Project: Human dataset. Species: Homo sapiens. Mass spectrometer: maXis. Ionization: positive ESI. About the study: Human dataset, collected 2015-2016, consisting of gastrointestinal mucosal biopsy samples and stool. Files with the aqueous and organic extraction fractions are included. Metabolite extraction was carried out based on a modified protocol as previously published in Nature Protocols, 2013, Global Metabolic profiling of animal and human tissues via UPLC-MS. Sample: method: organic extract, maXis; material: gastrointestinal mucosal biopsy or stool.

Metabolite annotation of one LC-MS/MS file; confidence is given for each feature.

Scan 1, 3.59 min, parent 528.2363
Intense, over 50% | 145.0604 [C5H9N2O3+]
Moderate, 15 to 50% | 99.0552 [C4H7N2O+] 181.0615 199.0712 [C8H11N2O4+] 222.0948 256.0930 274.1013
Faint, up to 15% | 130.0502 [C5H8NO3+] 146.0617 153.0648 [C7H9N2O2+] 257.0783 263.1430 278.1562 [C16H24NOS+] 364.1531
Annotation: C24H38N3O8S+; most likely C24H37N3O8S as [M+H]+. No structure assigned. Likely class: Carboxylic acids and derivatives. (p = 0.92).
Structure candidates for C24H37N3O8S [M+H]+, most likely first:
  CC(C)(C)c1cc(S(=O)CC(NC(=O)CCC(N)C(=O)O)C(=O)NCC(=O)O)cc(C(C)(C)C)c1O (in silico), p=21%
  not listed, p=79%

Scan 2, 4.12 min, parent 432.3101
Intense, over 50% | 147.1154 [C11H15+] 161.1323 [C12H17+] 189.1627 [C14H21+] 215.1777 [C16H23+] 339.2673 [C24H35O+ (loss of C2H7NO3)] 414.2996 [C26H40NO3+ (loss of H2O)]
Moderate, 15 to 50% | 107.0848 [C8H11+] 149.1306 [C11H17+] 157.1003 [C12H13+] 171.1151 [C13H15+] 173.1331 175.1488 201.1618 [C15H21+] 321.2585 [C24H33+]
Annotation: Composition C26H42NO4+; not identified further. Likely class: Steroids and steroid derivatives. (p = 0.99)

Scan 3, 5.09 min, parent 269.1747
Intense, over 50% | 109.1011 [C8H13+] 139.0746 [C8H11O2+] 149.1324 [C11H17+] 151.1471 [C11H19+] 167.1427 [C11H19O+] 195.1408
Moderate, 15 to 50% | 111.0791 [C7H11O+] 117.0700 [C9H9+] 135.0807 [C9H11O+] 153.0929 191.1407 [C13H19O+ (loss of C2H6O3)] 196.1449 233.1502 251.1652
Annotation: Composition C15H25O4+; not identified further. (p = 0.99)

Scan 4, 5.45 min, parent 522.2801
Intense, over 50% | 337.2728 [C21H37O3+]
Moderate, 15 to 50% | 155.0106 [C3H8O5P+] 173.0197 [C3H10O6P+] 338.2751
Faint, up to 15% | 98.9831 [H4O4P+] 106.0483 [C3H8NO3+] 123.1181 135.1158 [C10H15+] 163.1488 175.1469 [C13H19+] 184.0734 245.2248 [C18H29+] 263.2363 [C18H31O+] 350.2679 [C21H36NO3+]
Annotation: C24H45NO9P+; most likely C24H44NO9P as [M+H]+. No structure assigned. Likely class: Glycerophospholipids. (p = 0.96)

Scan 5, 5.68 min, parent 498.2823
Intense, over 50% | 313.2739 [C19H37O3+]
Moderate, 15 to 50% | 314.2764
Faint, up to 15% | 98.9835 [H4O4P+] 155.0102 [C3H8O5P+] 173.0203 [C3H10O6P+] 239.2359 [C16H31O+] 326.2682 [C19H36NO3+] 393.2394
Annotation: Composition C22H45NO9P+; not identified further. Likely class: Glycerophospholipids. (p = 1.00)

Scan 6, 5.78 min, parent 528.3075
Intense, over 50% | 387.2887 [C25H39O3+]
Moderate, 15 to 50% | 388.2925
Faint, up to 15% | 95.0849 [C7H11+] 105.0697 [C8H9+] 107.0849 [C8H11+] 119.0832 121.1036 131.0838 [C10H11+] 133.1014 [C10H13+] 145.1002 [C11H13+] 147.1157 [C11H15+] 356.2944 [C24H38NO+] 389.2981 471.2482 [C24H40O7P+ (loss of C3H7N)]
Annotation: Composition C27H47NO7P+; not identified further. Likely class: Glycerophospholipids. (p = 0.97)

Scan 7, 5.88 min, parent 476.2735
Intense, over 50% | 433.2315 [C19H39NaO7P+ (loss of C2H5N)]
Moderate, 15 to 50% | 313.2728 [C19H37O3+] 314.2758 337.2682 [C19H38NaO3+] 415.2169 [C19H37NaO6P+ (loss of C2H7NO)] 434.2350 476.2713 [C21H44NNaO7P+ (precursor)]
Faint, up to 15% | 120.9649 145.9967 [C2H6NNaO3P+] 195.0039 308.9445 315.2786 435.2423 449.2003
Annotation: Composition C21H44NNaO7P+; not identified further. Likely class: Glycerophospholipids. (p = 0.99)

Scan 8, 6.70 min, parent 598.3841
Intense, over 50% | 184.0729 595.3831
Moderate, 15 to 50% | 104.1060 [C5H14NO+] 140.0748 596.3871 598.3837 [C32H57NO7P+ (precursor)]
Faint, up to 15% | 125.0012 141.0710 166.0616 [C5H13NO3P+] 185.0732 186.0761 246.0809 327.2309 [C22H31O2+] 383.1962 [C20H32O5P+]
Annotation: Lipid: LPC 24:5 (C32H56NO7P, [M+H]+).

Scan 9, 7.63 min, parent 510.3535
Intense, over 50% | 369.3345 [C23H45O3+]
Moderate, 15 to 50% | 338.3385 [C22H44NO+] 370.3366
Faint, up to 15% | 95.0878 96.0868 104.1220 105.0734 155.0114 184.0711 209.9469 279.8841 319.1632 472.3446 492.3466
Annotation: Composition C25H53NO7P+; not identified further. Likely class: Glycerophospholipids. (p = 0.98)

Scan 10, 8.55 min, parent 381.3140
Intense, over 50% | 209.1328 [C16H17+] 227.1437 [C16H19O+]
Moderate, 15 to 50% | 119.0856 [C9H11+] 179.0913 195.1174 [C15H15+] 211.1504 213.1273 [C15H17O+] 223.1452 [C17H19+] 225.1632 [C17H21+] 229.1588 [C16H21O+] 237.1614 [C18H21+] 241.1567 [C17H21O+] 251.1762 [C19H23+] 363.3038 [C27H39+ (loss of H2O)]
Annotation: Ion formula probably C27H41O+. (p = 0.71)

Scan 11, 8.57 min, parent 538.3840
Intense, over 50% | 397.3660 [C25H49O3+]
Moderate, 15 to 50% | 155.0090 [C3H8O5P+] 366.3682 398.3710
Faint, up to 15% | 98.9824 107.0839 [C8H11+] 123.0427 [C7H7O2+] 173.0219 216.0625 [C5H15NO6P+] 241.0678 264.2757 362.1433 367.3725 399.3816 [C25H51O3+]
Annotation: Lipid: LPE 22:0 (C27H56NO7P, [M+H]+). Branching and the place of the chain on the backbone are not determined.

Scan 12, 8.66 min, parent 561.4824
Intense, over 50% | 245.2240 [C18H29+] 263.2347 [C18H31O+]
Moderate, 15 to 50% | 95.0842 [C7H11+] 109.0994 [C8H13+] 133.0997 [C10H13+] 135.1154 [C10H15+] 137.1293 147.1150 [C11H15+] 149.1317 [C11H17+] 151.1100 [C10H15O+] 161.1304 175.1467 [C13H19+] 543.4716 [C36H63O3+ (loss of H2O)] 561.4829 [C36H65O4+ (precursor)]
Annotation: Composition C36H65O4+; not identified further. Likely class: Fatty Acyls. (p = 1.00)

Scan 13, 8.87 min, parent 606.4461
Intense, over 50% | 184.0725
Moderate, 15 to 50% | 104.1057 [C5H14NO+] 423.3809 [C27H51O3+] 606.4470 [C32H65NO7P+ (precursor)]
Faint, up to 15% | 124.9983 [C2H6O4P+] 125.0950 [C8H13O+] 181.0240 [C5H10O5P+] 185.0781 258.1095 327.2233 436.3785 [C27H50NO3+] 486.6688 489.7344 588.4297
Annotation: Lipid: LPC 24:1 (C32H64NO7P, [M+H]+).

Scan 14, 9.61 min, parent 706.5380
Intense, over 50% | 282.2768 [C18H36NO+] 526.4774 [C32H64NO4+] 544.4899 [C32H66NO5+]
Moderate, 15 to 50% | 184.0718 264.2642 283.2759 286.2325 300.2846 318.2947 508.4693 [C32H62NO3+] 527.4781
Faint, up to 15% | 265.2535 528.4863 545.4932
Annotation: C38H76NO10+; most likely C38H75NO10 as [M+H]+. No structure assigned. Likely class: Sphingolipids. (p = 0.97)

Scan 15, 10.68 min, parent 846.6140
Intense, over 50% | 184.0709 661.6041
Moderate, 15 to 50% | 662.6074 663.6092
Faint, up to 15% | 109.0995 [C8H13+] 135.1176 155.0092 [C3H8O5P+] 185.0728 265.2463 266.2542 339.2834 352.2818 [C21H38NO3+] 397.3634 [C25H49O3+] 659.5891
Annotation: C46H89NO10P+; most likely C46H88NO10P as [M+H]+. No structure assigned. Likely class: Glycerophospholipids. (p = 0.94)

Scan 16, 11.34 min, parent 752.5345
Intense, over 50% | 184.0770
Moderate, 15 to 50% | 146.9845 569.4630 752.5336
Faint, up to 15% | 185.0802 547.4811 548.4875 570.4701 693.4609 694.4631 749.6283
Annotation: No confident match or formula.

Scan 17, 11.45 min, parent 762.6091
Intense, over 50% | 184.0735 282.2796 [C18H36NO+] 582.5456 [C36H72NO4+]
Moderate, 15 to 50% | 264.2692 265.2546 283.2832 300.2896 [C18H38NO2+] 564.5346 [C36H70NO3+] 583.5492 600.5550 [C36H74NO5+] 601.5594
Faint, up to 15% | 301.2924 565.5367 584.5521
Annotation: Tentative: HexCer 36:0;O4 (C42H83NO10, [M+H]+). Belongs to hexosylceramide.

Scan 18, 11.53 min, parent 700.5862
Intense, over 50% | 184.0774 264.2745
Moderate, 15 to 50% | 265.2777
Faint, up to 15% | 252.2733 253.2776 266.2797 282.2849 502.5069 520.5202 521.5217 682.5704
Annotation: Not annotated.

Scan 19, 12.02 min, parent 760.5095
Intense, over 50% | 184.0729
Moderate, 15 to 50% | 575.5010 [C37H67O4+]
Faint, up to 15% | 109.1001 [C8H13+] 124.9991 146.9797 185.0769 313.2708 [C19H37O3+] 576.5023 577.5120 621.4777
Annotation: C40H75NO10P+; most likely C40H74NO10P as [M+H]+. No structure assigned. Likely class: Glycerophospholipids. (p = 0.96)

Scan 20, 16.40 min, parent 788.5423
Intense, over 50% | 184.0730
Moderate, 15 to 50% | 603.5344 [C39H71O4+] 605.5478 [C39H73O4+]
Faint, up to 15% | 124.9975 185.0756 267.2679 341.3017 478.3279 [C24H49NO6P+] 479.3310 504.3441 [C26H51NO6P+] 577.5143 604.5342 606.5496 786.5981
Annotation: C42H79NO10P+; most likely C42H78NO10P as [M+H]+. No structure assigned. Likely class: Glycerophospholipids. (p = 0.94)
